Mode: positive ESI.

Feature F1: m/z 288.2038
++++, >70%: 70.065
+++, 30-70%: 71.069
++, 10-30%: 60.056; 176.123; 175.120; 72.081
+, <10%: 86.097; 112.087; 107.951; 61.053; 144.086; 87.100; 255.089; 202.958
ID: C12H26N5O3+; most likely C12H25N5O3 as [M+H]+. No structure assigned. Class: Carboxylic acids and derivatives. (p = 0.97). Elutes at 1.3 min.
Peak assignments: 70.065 C4H8N+; 72.081 C4H10N+; 86.097 C5H12N+; 112.087 C5H10N3+

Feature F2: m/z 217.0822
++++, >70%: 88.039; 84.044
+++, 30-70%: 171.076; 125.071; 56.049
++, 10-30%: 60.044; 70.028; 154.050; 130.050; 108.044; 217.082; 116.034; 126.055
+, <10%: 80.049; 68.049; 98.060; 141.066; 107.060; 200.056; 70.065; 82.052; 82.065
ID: C8H13N2O5+; most likely C8H12N2O5 as [M+H]+. No structure assigned. Class: Carboxylic acids and derivatives. (p = 0.84). Elutes at 0.8 min.
Structure candidates for C8H12N2O5 [M+H]+, most likely first: 0.07 NC(CCC1=NC(C(=O)O)CO1)C(=O)O; 0.05 NC(CN1C(=O)CCC1C(=O)O)C(=O)O (in silico); 0.04 O=C1CCC(C(=O)NC(CO)C(=O)O)N1; 0.84 not listed
Peak assignments: 56.049 C3H6N+; 60.044 C2H6NO+; 68.049 C4H6N+; 70.028 C3H4NO+; 80.049 C5H6N+; 84.044 C4H6NO+; 88.039 C3H6NO2+; 98.060 C5H8NO+; 107.060 C6H7N2+; 108.044 C6H6NO+; 116.034 C4H6NO3+; 125.071 C6H9N2O+ loss of C2H4O4; 126.055 C6H8NO2+ loss of C2H5NO3; 130.050 C5H8NO3+ loss of C3H5NO2; 141.066 C6H9N2O2+ loss of C2H4O3; 154.050 C7H8NO3+ loss of CH5NO2; 171.076 C7H11N2O3+ loss of CH2O2; 200.056 C8H10NO5+ loss of NH3; 217.082 C8H13N2O5+ (precursor)

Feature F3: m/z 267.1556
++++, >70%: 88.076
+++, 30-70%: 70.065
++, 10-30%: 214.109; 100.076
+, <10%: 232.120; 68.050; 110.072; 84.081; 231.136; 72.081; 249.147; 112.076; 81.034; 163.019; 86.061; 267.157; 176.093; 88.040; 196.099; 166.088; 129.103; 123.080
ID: C10H23N2O6+; most likely C10H22N2O6 as [M+H]+. No structure assigned. (p = 1.00). Elutes at 0.7 min.
Peak assignments: 68.050 C4H6N+; 70.065 C4H8N+; 72.081 C4H10N+; 84.081 C5H10N+; 88.076 C4H10NO+; 100.076 C5H10NO+; 267.157 C10H23N2O6+ (precursor)

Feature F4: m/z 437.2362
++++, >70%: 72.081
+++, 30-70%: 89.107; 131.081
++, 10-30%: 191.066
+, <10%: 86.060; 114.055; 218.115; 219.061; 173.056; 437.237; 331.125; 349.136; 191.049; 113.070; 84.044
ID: C16H33N6O8+; most likely C16H32N6O8 as [M+H]+. No structure assigned. (p = 0.95). Elutes at 0.7 min.
Peak assignments: 72.081 C4H10N+; 86.060 C4H8NO+; 89.107 C4H13N2+; 114.055 C5H8NO2+; 131.081 C5H11N2O2+; 173.056 C6H9N2O4+; 191.066 C6H11N2O5+; 219.061 C7H11N2O6+; 437.237 C16H33N6O8+ (precursor)

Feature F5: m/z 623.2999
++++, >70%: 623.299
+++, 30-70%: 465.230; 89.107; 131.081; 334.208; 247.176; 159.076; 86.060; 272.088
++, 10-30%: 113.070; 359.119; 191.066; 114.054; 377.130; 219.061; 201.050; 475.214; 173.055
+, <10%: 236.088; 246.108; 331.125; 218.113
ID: C23H43N8O12+; most likely C23H42N8O12 as [M+H]+. No structure assigned. Class: Carboxylic acids and derivatives. (p = 0.99). Elutes at 0.8 min.
Structure candidates for C23H42N8O12 [M+H]+, most likely first: 0.18 Malleobactin X, NCCCCNC(=O)C(CCCN(O)C=O)NC(=O)C(CO)NC(=O)C(NC(=O)C(N)CCCN(O)C=O)C(O)C(=O)O; 0.15 Malleobactin B, NCCCCNC(=O)C(CCCN(O)C=O)NC(=O)C(CO)NC(=O)C(NC(=O)C(CCCNO)NC=O)C(O)C(=O)O; 0.67 not listed
Peak assignments: 86.060 C4H8NO+; 89.107 C4H13N2+; 113.070 C5H9N2O+; 114.054 C5H8NO2+; 131.081 C5H11N2O2+; 159.076 C6H11N2O3+; 173.055 C6H9N2O4+; 191.066 C6H11N2O5+; 201.050 C7H9N2O5+; 218.113 C8H16N3O4+; 219.061 C7H11N2O6+; 236.088 C7H14N3O6+; 246.108 C9H16N3O5+; 247.176 C10H23N4O3+; 334.208 C13H28N5O5+; 377.130 C13H21N4O9+; 465.230 C17H33N6O9+; 475.214 C18H31N6O9+; 623.299 C23H43N8O12+ (precursor)

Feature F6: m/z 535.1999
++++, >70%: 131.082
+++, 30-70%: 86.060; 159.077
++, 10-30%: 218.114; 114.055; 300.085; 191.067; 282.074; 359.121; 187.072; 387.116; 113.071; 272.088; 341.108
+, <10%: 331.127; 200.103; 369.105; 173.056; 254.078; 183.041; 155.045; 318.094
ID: C19H31N6O12+; most likely C19H30N6O12 as [M+H]+. No structure assigned. (p = 0.90). Elutes at 1.2 min.
Structure candidates for C19H30N6O12 [M+H]+, most likely first: 0.16 O=CNC(CCCN(O)C=O)C(=O)NC(C(=O)NC(CO)C(=O)NC1CCCN(O)C1=O)C(O)C(=O)O (in silico); 0.84 not listed
Peak assignments: 86.060 C4H8NO+; 113.071 C5H9N2O+; 114.055 C5H8NO2+; 131.082 C5H11N2O2+; 155.045 C6H7N2O3+; 159.077 C6H11N2O3+; 200.103 C8H14N3O3+; 272.088 C10H14N3O6+; 300.085 C13H16O8+•

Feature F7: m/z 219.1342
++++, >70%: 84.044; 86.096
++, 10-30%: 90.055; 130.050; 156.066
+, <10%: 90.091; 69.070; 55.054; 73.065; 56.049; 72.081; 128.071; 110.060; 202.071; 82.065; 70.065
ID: Composition C9H19N2O4+; not identified further. Class: Carboxylic acids and derivatives. (p = 1.00). Elutes at 1.1 min.
Peak assignments: 55.054 C4H7+; 56.049 C3H6N+; 69.070 C5H9+; 73.065 C4H9O+; 84.044 C4H6NO+; 86.096 C5H12N+; 90.055 C3H8NO2+; 90.091 C4H12NO+; 130.050 C5H8NO3+ loss of C4H11NO; 156.066 C7H10NO3+ loss of C2H9NO

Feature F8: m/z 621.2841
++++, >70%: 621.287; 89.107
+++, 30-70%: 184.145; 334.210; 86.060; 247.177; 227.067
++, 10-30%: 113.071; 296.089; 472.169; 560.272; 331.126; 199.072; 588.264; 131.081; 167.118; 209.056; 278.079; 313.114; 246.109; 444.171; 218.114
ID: C23H41N8O12+; most likely C23H40N8O12 as [M+H]+. No structure assigned. (p = 0.94). Elutes at 0.9 min.
Peak assignments: 86.060 C4H8NO+; 89.107 C4H13N2+; 113.071 C5H9N2O+; 131.081 C5H11N2O2+; 167.118 C9H15N2O+; 184.145 C9H18N3O+; 218.114 C9H12N7+; 227.067 C10H7N6O+; 278.079 C13H8N7O+; 296.089 C13H10N7O2+; 444.171 C17H26N5O9+; 621.287 C23H41N8O12+ (precursor)

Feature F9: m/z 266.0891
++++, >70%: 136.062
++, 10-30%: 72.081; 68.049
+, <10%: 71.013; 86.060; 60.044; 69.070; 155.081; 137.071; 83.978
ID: C10H12N5O4+; most likely C10H11N5O4 as [M+H]+. No structure assigned. (p = 0.86). Elutes at 1.0 min.
Structure candidates for C10H11N5O4 [M+H]+, most likely first: 0.44 5'-dehydroadenosine, Nc1ncnc2c1ncn2C1OC(C=O)C(O)C1O; 0.15 Adenosine dialdehyde, Nc1ncnc2c1ncn2C(C=O)OC(C=O)CO; 0.41 not listed
Peak assignments: 68.049 C4H6N+; 71.013 C3H3O2+; 86.060 C4H8NO+; 136.062 C5H6N5+

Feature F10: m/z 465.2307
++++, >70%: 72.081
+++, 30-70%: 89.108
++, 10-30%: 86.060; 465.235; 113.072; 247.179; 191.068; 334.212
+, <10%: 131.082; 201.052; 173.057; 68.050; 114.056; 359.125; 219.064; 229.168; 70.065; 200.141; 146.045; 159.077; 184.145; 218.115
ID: C17H33N6O9+; most likely C17H32N6O9 as [M+H]+. No structure assigned. Class: Carboxylic acids and derivatives. (p = 0.96). Elutes at 0.7 min.
Structure candidates for C17H32N6O9 [M+H]+, most likely first: 0.17 NCCCCNC(=O)C(CCCN(O)C=O)NC(=O)C(CO)NC(=O)C(N)C(O)C(=O)O (in silico); 0.83 not listed
Peak assignments: 68.050 C4H6N+; 72.081 C4H10N+; 86.060 C4H8NO+; 89.108 C4H13N2+; 113.072 C5H9N2O+; 114.056 C5H8NO2+; 131.082 C5H11N2O2+; 173.057 C7H5N6+; 191.068 C7H7N6O+; 201.052 C8H5N6O+; 247.179 C13H21N5+•; 465.235 C17H33N6O9+ (precursor)

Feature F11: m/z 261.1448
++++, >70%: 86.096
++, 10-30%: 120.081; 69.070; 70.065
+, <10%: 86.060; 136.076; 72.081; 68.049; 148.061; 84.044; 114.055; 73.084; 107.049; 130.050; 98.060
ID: [M+H]+ of C11H20N2O5. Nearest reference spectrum Leu-Glu, CC(C)CC(N)C(=O)NC(CCC(=O)O)C(=O)O; the fit is partial, so an isomer is as likely. Elutes at 1.2 min.
Peak assignments: 69.070 C5H9+; 70.065 C4H8N+; 72.081 C4H10N+; 84.044 C4H6NO+; 86.096 C5H12N+; 107.049 C7H7O+; 130.050 C5H8NO3+; 136.076 C8H10NO+; 148.061 C5H10NO4+

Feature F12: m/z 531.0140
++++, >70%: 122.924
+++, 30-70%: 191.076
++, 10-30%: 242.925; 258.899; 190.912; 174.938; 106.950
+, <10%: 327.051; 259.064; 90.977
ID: No annotation. Elutes at 0.8 min.

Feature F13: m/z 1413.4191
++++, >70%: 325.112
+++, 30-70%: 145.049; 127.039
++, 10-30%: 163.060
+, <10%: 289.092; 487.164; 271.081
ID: Unassigned. Elutes at 0.8 min.

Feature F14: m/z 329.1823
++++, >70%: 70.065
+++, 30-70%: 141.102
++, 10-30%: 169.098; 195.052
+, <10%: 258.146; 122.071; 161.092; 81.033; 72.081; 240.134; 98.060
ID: C14H25N4O5+; most likely C14H24N4O5 as [M+H]+. No structure assigned. Class: Polypeptides. (p = 0.95). Elutes at 1.2 min.
Structure candidates for C14H24N4O5 [M+H]+, most likely first: 0.09 CC(N)C(=O)N1CCCC1C(=O)NC(C)C(=O)NC(C)C(=O)O; 0.06 CC(NC(=O)C(C)NC(=O)C(C)NC(=O)C1CCCN1)C(=O)O; 0.85 not listed
Peak assignments: 70.065 C4H8N+; 122.071 C6H8N3+; 141.102 C7H13N2O+; 169.098 C8H13N2O2+; 195.052 C9H9NO4+•

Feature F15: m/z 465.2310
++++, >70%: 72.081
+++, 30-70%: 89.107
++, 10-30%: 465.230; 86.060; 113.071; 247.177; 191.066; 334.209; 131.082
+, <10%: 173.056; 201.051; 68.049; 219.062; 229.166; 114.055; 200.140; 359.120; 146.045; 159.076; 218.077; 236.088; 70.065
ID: C17H33N6O9+; most likely C17H32N6O9 as [M+H]+. No structure assigned. Class: Carboxylic acids and derivatives. (p = 0.96). Elutes at 1.1 min.
Structure candidates for C17H32N6O9 [M+H]+, most likely first: 0.17 NCCCCNC(=O)C(CCCN(O)C=O)NC(=O)C(CO)NC(=O)C(N)C(O)C(=O)O (in silico); 0.83 not listed
Peak assignments: 68.049 C4H6N+; 72.081 C4H10N+; 86.060 C4H8NO+; 89.107 C4H13N2+; 113.071 C5H9N2O+; 114.055 C5H8NO2+; 131.082 C5H11N2O2+; 191.066 C6H11N2O5+; 200.140 C9H18N3O2+; 229.166 C10H21N4O2+; 247.177 C10H23N4O3+; 334.209 C13H28N5O5+; 465.230 C17H33N6O9+ (precursor)

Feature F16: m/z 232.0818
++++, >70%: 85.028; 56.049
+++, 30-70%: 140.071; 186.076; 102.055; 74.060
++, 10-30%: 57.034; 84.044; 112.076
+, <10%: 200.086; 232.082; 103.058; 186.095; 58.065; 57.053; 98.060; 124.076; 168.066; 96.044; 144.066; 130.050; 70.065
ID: Composition C9H14NO6+; not identified further. Class: Carboxylic acids and derivatives. (p = 1.00). Elutes at 0.9 min.
Peak assignments: 56.049 C3H6N+; 57.034 C3H5O+; 58.065 C3H8N+; 74.060 C3H8NO+; 84.044 C4H6NO+; 85.028 C4H5O2+; 96.044 C5H6NO+; 98.060 C5H8NO+; 102.055 C4H8NO2+; 112.076 C6H10NO+; 124.076 C7H10NO+; 140.071 C7H10NO2+ loss of C2H4O4; 168.066 C8H10NO3+ loss of CH2O2 + H2O; 186.076 C8H12NO4+ loss of CH2O2; 232.082 C9H14NO6+ (precursor)

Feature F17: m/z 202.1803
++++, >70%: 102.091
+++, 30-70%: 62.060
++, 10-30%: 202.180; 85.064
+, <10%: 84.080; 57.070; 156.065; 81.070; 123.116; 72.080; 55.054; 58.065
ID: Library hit: 4-Hydroxy-1-(2-hydroxyethyl)-2,2,6,6-tetramethylpiperidine; C11H23NO2; [M+H]+; C1(C)(C)CC(O)CC(C)(C)N1CCO. Regioisomers cannot be ruled out by MS2. Elutes at 1.1 min.
Peak assignments: 55.054 C4H7+; 57.070 C4H9+; 58.065 C3H8N+; 62.060 C2H8NO+; 81.070 C6H9+; 84.080 C5H10N+ tetrahydropyridinium (piperidine type); 85.064 C5H9O+; 102.091 C5H12NO+; 123.116 C9H15+ loss of C2H9NO2; 202.180 C11H24NO2+ (precursor)

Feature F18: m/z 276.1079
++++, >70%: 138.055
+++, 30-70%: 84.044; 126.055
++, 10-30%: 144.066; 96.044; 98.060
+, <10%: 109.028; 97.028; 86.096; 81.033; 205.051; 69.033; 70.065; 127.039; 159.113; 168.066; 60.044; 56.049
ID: Composition C11H18NO7+; not identified further. (p = 1.00). Elutes at 1.2 min.
Peak assignments: 84.044 C4H6NO+; 86.096 C5H12N+; 96.044 C5H6NO+; 97.028 C5H5O2+; 98.060 C5H8NO+; 109.028 C6H5O2+; 126.055 C6H8NO2+; 138.055 C7H8NO2+; 144.066 C6H10NO3+

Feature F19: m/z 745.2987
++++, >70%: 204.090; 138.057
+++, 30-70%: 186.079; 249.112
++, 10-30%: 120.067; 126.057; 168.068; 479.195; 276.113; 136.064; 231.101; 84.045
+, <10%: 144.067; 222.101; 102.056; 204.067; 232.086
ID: No confident match or formula. Elutes at 0.9 min.

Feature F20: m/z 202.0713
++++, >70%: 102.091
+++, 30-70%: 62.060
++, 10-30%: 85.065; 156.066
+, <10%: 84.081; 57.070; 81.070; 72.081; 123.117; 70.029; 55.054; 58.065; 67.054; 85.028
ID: Composition C8H12NO5+; not identified further. (p = 0.98). Elutes at 1.1 min.
Peak assignments: 57.070 C4H9+; 62.060 C2H8NO+; 72.081 C4H10N+; 81.070 C6H9+; 84.081 C5H10N+; 85.065 C5H9O+; 102.091 C5H12NO+ loss of C3O4; 156.066 C7H10NO3+ loss of CH2O2

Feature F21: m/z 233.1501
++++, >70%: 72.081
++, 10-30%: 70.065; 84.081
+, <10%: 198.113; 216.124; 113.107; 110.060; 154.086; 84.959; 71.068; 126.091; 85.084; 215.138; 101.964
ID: Composition C10H21N2O4+; not identified further. (p = 1.00). Elutes at 0.7 min.
Structure candidates for C10H22N2O5 [M+H-H2O]+, most likely first: 0.09 NCCCCNC1C(O)OC(CO)C(O)C1O (in silico); 0.04 NCCCCNCC(=O)C(O)C(O)C(O)CO (in silico); 0.87 not listed
Peak assignments: 70.065 C4H8N+; 72.081 C4H10N+; 84.081 C5H10N+; 113.107 C6H13N2+; 198.113 C10H16NO3+ loss of H2O + NH3; 216.124 C10H18NO4+ loss of NH3

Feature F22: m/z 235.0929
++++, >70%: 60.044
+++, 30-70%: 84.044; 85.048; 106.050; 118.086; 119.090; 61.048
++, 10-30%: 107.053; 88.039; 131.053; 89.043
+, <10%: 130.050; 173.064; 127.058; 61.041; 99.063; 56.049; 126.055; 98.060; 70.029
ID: C8H15N2O6+; most likely C8H14N2O6 as [M+H]+. No structure assigned. (p = 1.00). Elutes at 0.8 min.
Structure candidates for C8H14N2O6 [M+H]+, most likely first: 0.44 NC(CCC(=O)NC(CO)C(=O)O)C(=O)O; 0.03 H-glu-ser-oh, NC(CCC(=O)O)C(=O)NC(CO)C(=O)O; 0.53 not listed
Peak assignments: 60.044 C2H6NO+; 84.044 C4H6NO+; 88.039 C3H6NO2+; 106.050 C3H8NO3+; 118.086 C5H12NO2+; 130.050 C5H8NO3+

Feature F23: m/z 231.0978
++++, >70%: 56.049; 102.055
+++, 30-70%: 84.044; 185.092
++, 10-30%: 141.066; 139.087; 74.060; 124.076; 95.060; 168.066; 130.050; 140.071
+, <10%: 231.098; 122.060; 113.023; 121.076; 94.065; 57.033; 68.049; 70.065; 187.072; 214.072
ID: Composition C9H15N2O5+; not identified further. (p = 0.99). Elutes at 0.9 min.
Peak assignments: 56.049 C3H6N+; 57.033 C3H5O+; 68.049 C4H6N+; 70.065 C4H8N+; 74.060 C3H8NO+; 84.044 C4H6NO+; 94.065 C6H8N+; 95.060 C5H7N2+; 102.055 C4H8NO2+; 113.023 C5H5O3+; 121.076 C7H9N2+; 122.060 C7H8NO+; 124.076 C7H10NO+; 130.050 C5H8NO3+; 139.087 C7H11N2O+ loss of C2H4O4; 140.071 C7H10NO2+ loss of C2H5NO3; 141.066 C6H9N2O2+ loss of C3H6O3; 168.066 C8H10NO3+ loss of CH5NO2; 185.092 C8H13N2O3+ loss of CH2O2; 187.072 C7H11N2O4+ loss of C2H4O; 214.072 C9H12NO5+ loss of NH3; 231.098 C9H15N2O5+ (precursor)

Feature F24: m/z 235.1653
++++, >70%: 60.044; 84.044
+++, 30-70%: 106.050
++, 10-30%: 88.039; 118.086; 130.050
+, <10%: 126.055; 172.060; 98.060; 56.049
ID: Composition C10H23N2O4+; not identified further. (p = 1.00). Elutes at 0.8 min.
Peak assignments: 60.044 C2H6NO+; 84.044 C4H6NO+; 88.039 C3H6NO2+; 98.060 C5H8NO+; 106.050 C3H8NO3+; 118.086 C5H12NO2+; 126.055 C6H8NO2+

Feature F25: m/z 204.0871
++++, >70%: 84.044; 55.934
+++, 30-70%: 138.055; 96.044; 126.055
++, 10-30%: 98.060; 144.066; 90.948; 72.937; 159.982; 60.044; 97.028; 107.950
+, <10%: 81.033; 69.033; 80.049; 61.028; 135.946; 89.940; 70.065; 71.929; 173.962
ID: Composition C8H14NO5+; not identified further. (p = 1.00). Elutes at 1.1 min.
Structure candidates for C8H15NO6 [M+H-H2O]+, most likely first: 0.30 N-acetylglucosamine, CC(=O)NC1C(O)OC(CO)C(O)C1O; 0.10 N-Acetyl-D-Mannosamine, CC(=O)NC(C=O)C(O)C(O)C(O)CO; 0.60 not listed
Peak assignments: 60.044 C2H6NO+; 61.028 C2H5O2+; 69.033 C4H5O+; 70.065 C4H8N+; 80.049 C5H6N+; 81.033 C5H5O+; 84.044 C4H6NO+; 96.044 C5H6NO+; 97.028 C5H5O2+; 98.060 C5H8NO+; 126.055 C6H8NO2+ loss of C2H6O3; 138.055 C7H8NO2+ loss of CH6O3; 144.066 C6H10NO3+ loss of C2H4O2

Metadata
Species: Burkholderia
Instrument: Orbitrap ID-X
Preparation in this study: Culture extracts made by butanol extraction, XAD resin adsorption or methanol pellet extraction; non-targeted LC-MS/MS on an Orbitrap ID-X.
Extract: methanol pellet extraction
Method: Orbitrap ID-X LC-MS/MS
Data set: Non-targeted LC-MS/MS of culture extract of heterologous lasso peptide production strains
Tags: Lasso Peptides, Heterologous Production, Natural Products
